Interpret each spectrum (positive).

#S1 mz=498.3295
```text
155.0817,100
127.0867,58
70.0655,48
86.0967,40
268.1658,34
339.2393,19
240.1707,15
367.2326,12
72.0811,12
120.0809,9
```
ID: Likely formula C24H43N5O6 ([M+H]+, ion C24H44N5O6+). Likely class: Polypeptides. Elutes at 3.2 min.
Fragment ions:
  70.0655 C4H8N+
  72.0811 C4H10N+
  86.0967 C5H12N+
  120.0809 C8H10N+
  127.0867 C6H11N2O+
  155.0817 C7H11N2O2+
  240.1707 C12H22N3O2+
  268.1658 C13H22N3O3+
  339.2393 C17H31N4O3+ (loss of C7H13NO3)

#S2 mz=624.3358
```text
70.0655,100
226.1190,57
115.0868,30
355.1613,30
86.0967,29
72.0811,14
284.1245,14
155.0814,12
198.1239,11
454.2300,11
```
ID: Likely formula C28H45N7O9 ([M+H]+, ion C28H46N7O9+). Likely class: Carboxylic acids and derivatives. Elutes at 3.2 min.
Chance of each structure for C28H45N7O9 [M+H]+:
  CCC(C)C1NC(=O)CNC(=O)C(C(C)C)NC(=O)C(CCC(=O)O)NC(=O)C(CCC(N)=O)NC(=O)C2CCCN2C1=O (in silico): 12%
  not listed: 88%
Fragment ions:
  70.0655 C4H8N+
  72.0811 C4H10N+
  86.0967 C5H12N+
  115.0868 C5H11N2O+
  155.0814 C7H11N2O2+
  198.1239 C9H16N3O2+
  226.1190 C10H16N3O3+
  284.1245 C12H18N3O5+
  355.1613 C15H23N4O6+
  454.2300 C20H32N5O7+ (loss of C8H14N2O2)

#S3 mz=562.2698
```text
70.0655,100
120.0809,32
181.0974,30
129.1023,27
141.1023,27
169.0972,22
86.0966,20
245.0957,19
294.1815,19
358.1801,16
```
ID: Likely formula C27H39N5O6S ([M+H]+, ion C27H40N5O6S+). Elutes at 3.2 min.
Fragment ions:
  70.0655 C4H8N+
  86.0966 C5H12N+
  120.0809 C8H10N+
  129.1023 C6H13N2O+
  141.1023 C7H13N2O+
  169.0972 C8H13N2O2+
  181.0974 C9H13N2O2+
  294.1815 C15H24N3O3+

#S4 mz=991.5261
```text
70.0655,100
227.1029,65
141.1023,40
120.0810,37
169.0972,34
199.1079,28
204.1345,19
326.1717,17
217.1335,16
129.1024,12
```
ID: The ion is C49H71N10O12+. Elutes at 3.2 min.
Fragment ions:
  70.0655 C4H8N+
  120.0810 C8H10N+
  129.1024 C6H13N2O+
  141.1023 C7H13N2O+
  169.0972 C8H13N2O2+
  199.1079 C9H15N2O3+
  204.1345 C8H18N3O3+
  217.1335 C13H17N2O+
  227.1029 C10H15N2O4+
  326.1717 C15H24N3O5+

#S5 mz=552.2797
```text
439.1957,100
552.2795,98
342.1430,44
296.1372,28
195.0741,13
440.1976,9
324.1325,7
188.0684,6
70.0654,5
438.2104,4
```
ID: Likely formula C27H39N5O6 ([M+Na]+, ion C27H39N5NaO6+). Likely class: Polypeptides. Elutes at 3.4 min.
Chance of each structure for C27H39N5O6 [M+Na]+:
  CCC(C)C(NC(=O)C1CCCN1C(=O)C(Cc1ccccc1)NC(=O)C1CCCN1C(=O)CN)C(=O)O: 48%
  CC(C)CC(NC(=O)C1CCCN1C(=O)C(Cc1ccccc1)NC(=O)C1CCCN1C(=O)CN)C(=O)O: 11%
  not listed: 41%
Fragment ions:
  70.0654 C4H8N+
  188.0684 C9H11NNaO2+
  195.0741 C7H12N2NaO3+
  296.1372 C15H19N3NaO2+
  324.1325 C16H19N3NaO3+
  342.1430 C16H21N3NaO4+
  439.1957 C21H28N4NaO5+ (loss of C6H11NO)
  552.2795 C27H39N5NaO6+ (precursor)

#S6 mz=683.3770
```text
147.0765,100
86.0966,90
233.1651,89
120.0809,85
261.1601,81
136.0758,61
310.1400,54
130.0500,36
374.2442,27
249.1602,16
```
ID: Likely formula C35H50N6O8 ([M+H]+, ion C35H51N6O8+). Elutes at 3.4 min.
Fragment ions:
  86.0966 C5H12N+
  120.0809 C8H10N+
  130.0500 C5H8NO3+
  136.0758 C8H10NO+
  147.0765 C5H11N2O3+
  233.1651 C14H21N2O+
  249.1602 C14H21N2O2+
  261.1601 C15H21N2O2+
  310.1400 C14H20N3O5+
  374.2442 C21H32N3O3+

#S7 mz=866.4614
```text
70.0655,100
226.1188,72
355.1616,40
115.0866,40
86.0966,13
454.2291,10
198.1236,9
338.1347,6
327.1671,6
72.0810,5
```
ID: The ion is C39H64N9O13+. Likely class: Polypeptides. Elutes at 3.5 min.
Fragment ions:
  70.0655 C4H8N+
  72.0810 C4H10N+
  86.0966 C5H12N+
  115.0866 C5H11N2O+
  198.1236 C9H16N3O2+
  226.1188 C10H16N3O3+
  327.1671 C14H23N4O5+
  338.1347 C15H20N3O6+

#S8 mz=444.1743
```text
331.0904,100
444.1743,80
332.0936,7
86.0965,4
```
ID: Likely formula C20H27N3O7 ([M+Na]+, ion C20H27N3NaO7+). Another ion of the same compound would help confirm this. Elutes at 3.5 min.
Fragment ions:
  86.0965 C5H12N+
  331.0904 C14H16N2NaO6+ (loss of C6H11NO)
  444.1743 C20H27N3NaO7+ (precursor)

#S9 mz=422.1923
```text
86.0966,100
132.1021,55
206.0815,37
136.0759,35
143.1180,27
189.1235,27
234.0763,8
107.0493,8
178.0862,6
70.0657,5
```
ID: Likely formula C20H27N3O7 ([M+H]+, ion C20H28N3O7+). Likely class: Polypeptides. Elutes at 3.5 min.
Fragment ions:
  70.0657 C4H8N+
  86.0966 C5H12N+
  107.0493 C7H7O+
  132.1021 C6H14NO2+
  136.0759 C8H10NO+
  143.1180 C7H15N2O+
  178.0862 C10H12NO2+
  189.1235 C8H17N2O3+
  206.0815 C11H12NO3+
  234.0763 C12H12NO4+ (loss of C8H16N2O3)

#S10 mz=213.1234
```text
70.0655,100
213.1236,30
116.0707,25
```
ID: Likely formula C10H16N2O3 ([M+H]+, ion C10H17N2O3+). Likely class: Carboxylic acids and derivatives. Elutes at 3.6 min.
Chance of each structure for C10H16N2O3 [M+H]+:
  Pro-Pro, O=C(O)C1CCCN1C(=O)C1CCCN1: 51%
  not listed: 49%
Fragment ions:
  70.0655 C4H8N+ (loss of C6H9NO3)
  116.0707 C5H10NO2+ (loss of C5H7NO)
  213.1236 C10H17N2O3+ (precursor)

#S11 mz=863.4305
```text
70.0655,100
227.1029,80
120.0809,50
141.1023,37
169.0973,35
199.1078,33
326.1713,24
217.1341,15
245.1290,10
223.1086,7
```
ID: Likely formula C43H58N8O11 ([M+H]+, ion C43H59N8O11+). Likely class: Polypeptides. Elutes at 3.6 min.
Fragment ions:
  70.0655 C4H8N+
  120.0809 C8H10N+
  141.1023 C7H13N2O+
  169.0973 C8H13N2O2+
  199.1078 C9H15N2O3+
  217.1341 C13H17N2O+
  223.1086 C11H15N2O3+
  227.1029 C10H15N2O4+
  245.1290 C14H17N2O2+
  326.1713 C15H24N3O5+

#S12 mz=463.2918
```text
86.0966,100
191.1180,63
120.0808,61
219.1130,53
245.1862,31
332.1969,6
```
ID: Likely formula C24H38N4O5 ([M+H]+, ion C24H39N4O5+). Likely class: Polypeptides. Elutes at 3.6 min.
Chance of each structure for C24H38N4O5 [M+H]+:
  CC(C)CC(NC(=O)C(CC(C)C)NC(=O)C(Cc1ccccc1)NC(=O)C(C)N)C(=O)O (in silico): 14%
  CCC(C)C(NC(=O)C(CC(C)C)NC(=O)C(Cc1ccccc1)NC(=O)C(C)N)C(=O)O (in silico): 4%
  not listed: 82%
Fragment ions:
  86.0966 C5H12N+
  120.0808 C8H10N+
  191.1180 C11H15N2O+
  219.1130 C12H15N2O2+
  245.1862 C12H25N2O3+
  332.1969 C18H26N3O3+ (loss of C6H13NO2)

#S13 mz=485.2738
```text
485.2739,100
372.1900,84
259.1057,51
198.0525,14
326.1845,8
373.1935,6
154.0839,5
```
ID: Likely formula C24H38N4O5 ([M+Na]+, ion C24H38N4NaO5+). Elutes at 3.6 min.
Chance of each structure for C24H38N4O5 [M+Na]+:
  CCC(C)C(NC(=O)C(Cc1ccccc1)NC(=O)C(C)N)C(=O)NC(CC(C)C)C(=O)O (in silico): 6%
  CCC(C)C(NC(=O)C(NC(=O)C(Cc1ccccc1)NC(=O)C(C)N)C(C)CC)C(=O)O (in silico): 4%
  not listed: 90%
Fragment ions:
  154.0839 C6H13NNaO2+
  198.0525 C10H9NNaO2+
  259.1057 C12H16N2NaO3+
  326.1845 C17H25N3NaO2+ (loss of C7H13NO3)
  372.1900 C18H27N3NaO4+ (loss of C6H11NO)
  485.2739 C24H38N4NaO5+ (precursor)

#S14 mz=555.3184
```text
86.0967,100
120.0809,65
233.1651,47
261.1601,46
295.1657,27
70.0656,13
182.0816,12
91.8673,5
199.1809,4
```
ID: Likely formula C30H42N4O6 ([M+H]+, ion C30H43N4O6+). Likely class: Polypeptides. Elutes at 3.6 min.
Chance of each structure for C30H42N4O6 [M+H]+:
  CC(C)CC(NC(=O)C(N)Cc1ccccc1)C(=O)NC(CC(C)C)C(=O)NC(Cc1ccc(O)cc1)C(=O)O (in silico): 7%
  CCC(C)C(NC(=O)C(N)Cc1ccccc1)C(=O)NC(CC(C)C)C(=O)NC(Cc1ccc(O)cc1)C(=O)O (in silico): 4%
  not listed: 89%
Fragment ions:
  70.0656 C4H8N+
  86.0967 C5H12N+
  120.0809 C8H10N+
  182.0816 C9H12NO3+
  199.1809 C11H23N2O+
  233.1651 C14H21N2O+
  261.1601 C15H21N2O2+
  295.1657 C15H23N2O4+

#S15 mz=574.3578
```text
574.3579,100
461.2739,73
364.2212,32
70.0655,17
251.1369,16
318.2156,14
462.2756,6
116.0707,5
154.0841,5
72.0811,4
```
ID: Likely formula C28H49N5O6 ([M+Na]+, ion C28H49N5NaO6+). Elutes at 3.7 min.
Chance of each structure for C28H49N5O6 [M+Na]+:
  CCC(C)C(N)C(=O)N1CCCC1C(=O)NC(C(=O)N1CCCC1C(=O)NC(C(=O)O)C(C)CC)C(C)CC (in silico): 14%
  CC(C)CC(N)C(=O)N1CCCC1C(=O)NC(CC(C)C)C(=O)N1CCCC1C(=O)NC(CC(C)C)C(=O)O: 7%
  not listed: 79%
Fragment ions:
  70.0655 C4H8N+
  72.0811 C4H10N+
  116.0707 C5H10NO2+
  154.0841 C6H13NNaO2+
  251.1369 C11H20N2NaO3+
  318.2156 C16H29N3NaO2+
  364.2212 C17H31N3NaO4+
  461.2739 C22H38N4NaO5+ (loss of C6H11NO)
  574.3579 C28H49N5NaO6+ (precursor)

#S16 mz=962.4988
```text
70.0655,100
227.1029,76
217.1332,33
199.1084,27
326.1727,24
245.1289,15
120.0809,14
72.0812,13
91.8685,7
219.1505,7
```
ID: Likely formula C48H67N9O12 ([M+H]+, ion C48H68N9O12+). Elutes at 3.8 min.
Chance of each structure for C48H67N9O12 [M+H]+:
  CC(NC(=O)C(N)C(C)C)C(=O)N1CCCC1C(=O)NC(Cc1ccccc1)C(=O)N1CCCC1C(=O)NC(CCC(=O)O)C(=O)NC(C(=O)NC(Cc1ccccc1)C(=O)NCC(=O)O)C(C)C (in silico): 10%
  not listed: 90%
Fragment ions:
  70.0655 C4H8N+
  72.0812 C4H10N+
  120.0809 C8H10N+
  199.1084 C9H15N2O3+
  217.1332 C13H17N2O+
  219.1505 C13H19N2O+
  227.1029 C10H15N2O4+
  245.1289 C14H17N2O2+
  326.1727 C16H20N7O+

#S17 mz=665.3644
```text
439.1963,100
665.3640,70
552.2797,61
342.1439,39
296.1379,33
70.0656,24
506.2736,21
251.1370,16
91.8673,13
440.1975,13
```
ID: Likely formula C33H50N6O7 ([M+Na]+, ion C33H50N6NaO7+). Elutes at 3.8 min.
Chance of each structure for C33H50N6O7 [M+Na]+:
  CCC(C)C(NC(=O)C1CCCN1C(=O)C(Cc1ccccc1)NC(=O)C1CCCN1C(=O)CN)C(=O)NC(CC(C)C)C(=O)O: 6%
  CCC(C)C(NC(=O)C(NC(=O)C1CCCN1C(=O)C(Cc1ccccc1)NC(=O)C1CCCN1C(=O)CN)C(C)CC)C(=O)O: 4%
  not listed: 90%
Fragment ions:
  70.0656 C4H8N+
  251.1370 C11H20N2NaO3+
  296.1379 C15H19N3NaO2+
  439.1963 C21H28N4NaO5+
  506.2736 C26H37N5NaO4+ (loss of C7H13NO3)
  552.2797 C27H39N5NaO6+ (loss of C6H11NO)
  665.3640 C33H50N6NaO7+ (precursor)

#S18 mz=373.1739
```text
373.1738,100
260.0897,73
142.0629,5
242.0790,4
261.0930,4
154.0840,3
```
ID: Likely formula C18H26N2O5 ([M+Na]+, ion C18H26N2NaO5+). Likely class: Carboxylic acids and derivatives. Elutes at 3.8 min.
Chance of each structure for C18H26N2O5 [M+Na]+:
  CC(C)CC(NC(=O)C(Cc1ccccc1)NC(=O)C(C)O)C(=O)O (in silico): 16%
  CCC(C)C(NC(=O)C(Cc1ccccc1)NC(=O)C(C)O)C(=O)O (in silico): 5%
  not listed: 79%
Fragment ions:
  142.0629 C8H9NNa+
  154.0840 C6H13NNaO2+
  242.0790 C12H13NNaO3+ (loss of C6H13NO2)
  260.0897 C12H15NNaO4+ (loss of C6H11NO)
  373.1738 C18H26N2NaO5+ (precursor)

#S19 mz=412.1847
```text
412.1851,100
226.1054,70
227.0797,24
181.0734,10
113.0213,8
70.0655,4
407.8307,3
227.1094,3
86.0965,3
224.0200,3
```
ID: Likely formula C20H27N3O5 ([M+Na]+, ion C20H27N3NaO5+). Likely class: Carboxylic acids and derivatives. Elutes at 3.9 min.
Chance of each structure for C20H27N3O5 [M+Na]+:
  CC(C)CC(NC(=O)C(C)O)C(=O)NC(Cc1c[nH]c2ccccc12)C(=O)O (in silico): 13%
  CCC(C)C(NC(=O)C(C)O)C(=O)NC(Cc1c[nH]c2ccccc12)C(=O)O (in silico): 5%
  not listed: 82%
Fragment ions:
  70.0655 C4H8N+
  86.0965 C5H12N+
  113.0213 C3H6NaO3+
  181.0734 C10H10N2Na+
  226.1054 C9H17NNaO4+ (loss of C11H10N2O)
  227.0797 C11H12N2NaO2+ (loss of C9H15NO3)
  412.1851 C20H27N3NaO5+ (precursor)

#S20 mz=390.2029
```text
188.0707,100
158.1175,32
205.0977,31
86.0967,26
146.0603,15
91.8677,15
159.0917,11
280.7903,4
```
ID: Likely formula C20H27N3O5 ([M+H]+, ion C20H28N3O5+). Likely class: Carboxylic acids and derivatives. Elutes at 3.9 min.
Chance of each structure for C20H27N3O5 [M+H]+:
  CC(C)CC(NC(=O)C(C)O)C(=O)NC(Cc1c[nH]c2ccccc12)C(=O)O (in silico): 9%
  CCC(C)C(NC(=O)C(C)O)C(=O)NC(Cc1c[nH]c2ccccc12)C(=O)O (in silico): 5%
  not listed: 86%
Fragment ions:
  86.0967 C5H12N+
  146.0603 C9H8NO+
  158.1175 C8H16NO2+
  159.0917 C10H11N2+
  188.0707 C11H10NO2+
  205.0977 C11H13N2O2+ (loss of C9H15NO3)

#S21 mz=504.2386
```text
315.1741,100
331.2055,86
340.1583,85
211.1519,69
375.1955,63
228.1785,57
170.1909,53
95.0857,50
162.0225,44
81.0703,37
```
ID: Likely formula C22H37N3O8S ([M+H]+, ion C22H38N3O8S+). Likely class: Carboxylic acids and derivatives. Elutes at 4.4 min.
Fragment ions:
  81.0703 C6H9+
  95.0857 C7H11+
  162.0225 C5H8NO3S+
  170.1909 C11H24N+
  211.1519 C13H23S+
  228.1785 C13H26NS+
  315.1741 C15H27N2O3S+ (loss of C7H11NO5)
  331.2055 C16H31N2O3S+ (loss of C6H7NO5)
  340.1583 C17H26NO4S+ (loss of C5H12N2O4)
  375.1955 C17H31N2O5S+ (loss of C5H7NO3)

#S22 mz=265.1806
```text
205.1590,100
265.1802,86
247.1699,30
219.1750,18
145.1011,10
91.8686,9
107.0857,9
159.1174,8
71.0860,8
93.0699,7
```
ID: The ion is C16H25O3+. Elutes at 4.4 min.
Fragment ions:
  71.0860 C5H11+ (loss of C11H14O3)
  93.0699 C7H9+ (loss of C9H16O3)
  107.0857 C8H11+ (loss of C8H14O3)
  145.1011 C11H13+ (loss of C5H12O3)
  159.1174 C12H15+ (loss of C4H10O3)
  205.1590 C14H21O+ (loss of C2H4O2)
  219.1750 C15H23O+ (loss of CH2O2)
  247.1699 C16H23O2+ (loss of H2O)
  265.1802 C16H25O3+ (precursor)

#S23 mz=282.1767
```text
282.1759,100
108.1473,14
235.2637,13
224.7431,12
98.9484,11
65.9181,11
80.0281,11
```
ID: No annotation. Elutes at 4.5 min.

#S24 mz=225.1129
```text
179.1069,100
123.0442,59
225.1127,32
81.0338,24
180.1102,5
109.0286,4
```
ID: Likely formula C12H16O4 ([M+H]+, ion C12H17O4+). Elutes at 4.5 min.
Fragment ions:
  81.0338 C5H5O+ (loss of C7H12O3)
  109.0286 C6H5O2+ (loss of C6H12O2)
  123.0442 C7H7O2+ (loss of C5H10O2)
  179.1069 C11H15O2+ (loss of CH2O2)
  225.1127 C12H17O4+ (precursor)

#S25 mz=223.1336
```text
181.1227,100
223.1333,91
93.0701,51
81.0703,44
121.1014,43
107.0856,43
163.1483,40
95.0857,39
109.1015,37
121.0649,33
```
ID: The ion is C13H19O3+. Elutes at 4.5 min.
Fragment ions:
  81.0703 C6H9+ (loss of C7H10O3)
  93.0701 C7H9+ (loss of C6H10O3)
  95.0857 C7H11+ (loss of C6H8O3)
  107.0856 C8H11+ (loss of C5H8O3)
  109.1015 C8H13+ (loss of C5H6O3)
  121.0649 C8H9O+ (loss of C5H10O2)
  121.1014 C9H13+ (loss of C4H6O3)
  181.1227 C11H17O2+ (loss of C2H2O)
  223.1333 C13H19O3+ (precursor)

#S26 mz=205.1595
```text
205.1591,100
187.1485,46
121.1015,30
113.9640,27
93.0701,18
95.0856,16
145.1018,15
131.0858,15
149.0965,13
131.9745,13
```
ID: The ion is C14H21O+. Elutes at 4.6 min.
Fragment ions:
  93.0701 C7H9+ (loss of C7H12O)
  95.0856 C7H11+ (loss of C7H10O)
  121.1015 C9H13+ (loss of C5H8O)
  131.0858 C10H11+ (loss of C4H10O)
  145.1018 C11H13+ (loss of C3H8O)
  149.0965 C10H13O+ (loss of C4H8)
  187.1485 C14H19+ (loss of H2O)
  205.1591 C14H21O+ (precursor)

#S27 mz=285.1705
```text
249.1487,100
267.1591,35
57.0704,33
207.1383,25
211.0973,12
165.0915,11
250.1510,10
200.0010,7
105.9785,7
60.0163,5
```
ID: Likely formula C15H24O5 ([M+H]+, ion C15H25O5+). Elutes at 4.6 min.
Chance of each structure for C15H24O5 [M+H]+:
  Dihydroartemisinin, CC1CCC2C(C)C(O)OC3OC4(C)CCC1C32OO4: 14%
  CC(C)(C)C1(O)CC2OCCC23COC2OCC(O)C231: 3%
  not listed: 83%
Fragment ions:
  57.0704 C4H9+
  165.0915 C10H13O2+ (loss of C5H12O3)
  207.1383 C13H19O2+ (loss of C2H6O3)
  211.0973 C11H15O4+ (loss of C4H10O)
  249.1487 C15H21O3+ (loss of 2 H2O)
  267.1591 C15H23O4+ (loss of H2O)

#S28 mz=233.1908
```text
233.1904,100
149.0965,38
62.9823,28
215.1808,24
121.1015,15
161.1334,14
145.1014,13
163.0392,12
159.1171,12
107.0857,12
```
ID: The ion is C16H25O+. Elutes at 4.7 min.
Fragment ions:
  107.0857 C8H11+ (loss of C8H14O)
  121.1015 C9H13+ (loss of C7H12O)
  145.1014 C11H13+ (loss of C5H12O)
  149.0965 C10H13O+ (loss of C6H12)
  159.1171 C12H15+ (loss of C4H10O)
  161.1334 C12H17+ (loss of C4H8O)
  215.1808 C16H23+ (loss of H2O)
  233.1904 C16H25O+ (precursor)

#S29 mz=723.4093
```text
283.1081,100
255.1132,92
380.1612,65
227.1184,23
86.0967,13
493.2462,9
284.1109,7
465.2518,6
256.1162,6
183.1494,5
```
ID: No annotation. Elutes at 4.7 min.

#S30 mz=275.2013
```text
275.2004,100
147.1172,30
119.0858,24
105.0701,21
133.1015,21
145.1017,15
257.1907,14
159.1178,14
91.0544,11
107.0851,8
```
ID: The ion is C18H27O2+. Likely class: Fatty Acyls. Elutes at 4.7 min.
Fragment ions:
  91.0544 C7H7+ (loss of C11H20O2)
  105.0701 C8H9+ (loss of C10H18O2)
  107.0851 C8H11+ (loss of C10H16O2)
  119.0858 C9H11+ (loss of C9H16O2)
  133.1015 C10H13+ (loss of C8H14O2)
  145.1017 C11H13+ (loss of C7H14O2)
  147.1172 C11H15+ (loss of C7H12O2)
  159.1178 C12H15+ (loss of C6H12O2)
  257.1907 C18H25O+ (loss of H2O)
  275.2004 C18H27O2+ (precursor)

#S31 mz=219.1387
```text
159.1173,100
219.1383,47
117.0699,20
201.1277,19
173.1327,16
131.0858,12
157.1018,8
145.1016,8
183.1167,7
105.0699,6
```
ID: The ion is C14H19O2+. Elutes at 4.7 min.
Fragment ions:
  105.0699 C8H9+ (loss of C6H10O2)
  117.0699 C9H9+ (loss of C5H10O2)
  131.0858 C10H11+ (loss of C4H8O2)
  145.1016 C11H13+ (loss of C3H6O2)
  157.1018 C12H13+ (loss of C2H6O2)
  159.1173 C12H15+ (loss of C2H4O2)
  173.1327 C13H17+ (loss of CH2O2)
  183.1167 C14H15+ (loss of 2 H2O)
  201.1277 C14H17O+ (loss of H2O)
  219.1383 C14H19O2+ (precursor)

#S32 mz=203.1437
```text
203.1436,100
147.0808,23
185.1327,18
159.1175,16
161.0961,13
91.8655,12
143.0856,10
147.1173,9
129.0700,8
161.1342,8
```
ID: The ion is C14H19O+. Elutes at 4.7 min.
Fragment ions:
  129.0700 C10H9+ (loss of C4H10O)
  143.0856 C11H11+ (loss of C3H8O)
  147.0808 C10H11O+ (loss of C4H8)
  147.1173 C11H15+ (loss of C3H4O)
  159.1175 C12H15+ (loss of C2H4O)
  161.0961 C11H13O+ (loss of C3H6)
  185.1327 C14H17+ (loss of H2O)
  203.1436 C14H19O+ (precursor)

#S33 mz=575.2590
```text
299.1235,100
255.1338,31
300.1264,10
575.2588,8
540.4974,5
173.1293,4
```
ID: No annotation. Elutes at 4.8 min.

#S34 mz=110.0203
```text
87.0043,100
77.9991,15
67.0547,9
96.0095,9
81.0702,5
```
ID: No annotation. Elutes at 4.8 min.

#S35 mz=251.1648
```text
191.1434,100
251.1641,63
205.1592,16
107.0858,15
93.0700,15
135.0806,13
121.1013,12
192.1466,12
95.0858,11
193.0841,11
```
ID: The ion is C15H23O3+. Elutes at 4.9 min.
Fragment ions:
  93.0700 C7H9+ (loss of C8H14O3)
  95.0858 C7H11+ (loss of C8H12O3)
  107.0858 C8H11+ (loss of C7H12O3)
  121.1013 C9H13+ (loss of C6H10O3)
  135.0806 C9H11O+ (loss of C6H12O2)
  191.1434 C13H19O+ (loss of C2H4O2)
  205.1592 C14H21O+ (loss of CH2O2)
  251.1641 C15H23O3+ (precursor)

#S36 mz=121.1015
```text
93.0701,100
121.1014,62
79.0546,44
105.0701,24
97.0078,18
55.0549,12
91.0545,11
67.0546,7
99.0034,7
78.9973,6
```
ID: The ion is C9H13+. Elutes at 5.0 min.
Fragment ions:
  55.0549 C4H7+ (loss of C5H6)
  67.0546 C5H7+ (loss of C4H6)
  79.0546 C6H7+ (loss of C3H6)
  91.0545 C7H7+ (loss of C2H6)
  93.0701 C7H9+ (loss of C2H4)
  105.0701 C8H9+ (loss of CH4)
  121.1014 C9H13+ (precursor)

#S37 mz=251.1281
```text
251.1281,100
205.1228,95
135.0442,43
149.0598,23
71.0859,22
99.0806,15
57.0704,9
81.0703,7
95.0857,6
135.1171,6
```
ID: Likely formula C14H18O4 ([M+H]+, ion C14H19O4+). Elutes at 5.0 min.
Fragment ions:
  57.0704 C4H9+ (loss of C10H10O4)
  71.0859 C5H11+ (loss of C9H8O4)
  81.0703 C6H9+ (loss of C8H10O4)
  95.0857 C7H11+ (loss of C7H8O4)
  99.0806 C6H11O+ (loss of C8H8O3)
  135.0442 C8H7O2+ (loss of C6H12O2)
  135.1171 C10H15+ (loss of C4H4O4)
  149.0598 C9H9O2+ (loss of C5H10O2)
  205.1228 C13H17O2+ (loss of CH2O2)
  251.1281 C14H19O4+ (precursor)

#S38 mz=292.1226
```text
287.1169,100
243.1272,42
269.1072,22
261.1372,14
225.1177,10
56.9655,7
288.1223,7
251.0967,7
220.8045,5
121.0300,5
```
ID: Not annotated. Elutes at 5.2 min.

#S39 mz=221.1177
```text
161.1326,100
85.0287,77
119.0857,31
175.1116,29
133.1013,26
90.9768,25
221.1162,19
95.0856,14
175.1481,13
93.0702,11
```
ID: The ion is C13H17O3+. Elutes at 5.5 min.
Fragment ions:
  85.0287 C4H5O2+ (loss of C9H12O)
  93.0702 C7H9+ (loss of C6H8O3)
  95.0856 C7H11+ (loss of C6H6O3)
  119.0857 C9H11+ (loss of C4H6O3)
  133.1013 C10H13+ (loss of C3H4O3)
  175.1116 C12H15O+ (loss of CH2O2)
  221.1162 C13H17O3+ (precursor)

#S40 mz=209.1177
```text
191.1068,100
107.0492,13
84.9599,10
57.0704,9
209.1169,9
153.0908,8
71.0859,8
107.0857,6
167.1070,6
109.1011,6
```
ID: Likely formula C12H16O3 ([M+H]+, ion C12H17O3+). Elutes at 5.7 min.
Chance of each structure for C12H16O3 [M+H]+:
  1-(2,4-dihydroxyphenyl)-1-hexanone, CCCCCC(=O)c1ccc(O)cc1O: 11%
  3-(5-pentylfuran-2-yl)prop-2-enoic acid, CCCCCc1ccc(C=CC(=O)O)o1: 5%
  not listed: 84%
Fragment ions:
  57.0704 C4H9+ (loss of C8H8O3)
  71.0859 C5H11+ (loss of C7H6O3)
  107.0492 C7H7O+ (loss of C5H10O2)
  107.0857 C8H11+ (loss of C4H6O3)
  109.1011 C8H13+ (loss of C4H4O3)
  153.0908 C9H13O2+ (loss of C3H4O)
  167.1070 C10H15O2+ (loss of C2H2O)
  191.1068 C12H15O2+ (loss of H2O)
  209.1169 C12H17O3+ (precursor)

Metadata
Source: Pseudomonas psychrophila
Instrument: Q Exactive
Preparation in this study: Bacterial SPE extracts; C18 reversed-phase UHPLC, Thermo Q Exactive, positive polarity LC-MS/MS.
Method: C18 RP, positive, Q Exactive
Title: Pseudomonas psychrophila strain JB418 W and M
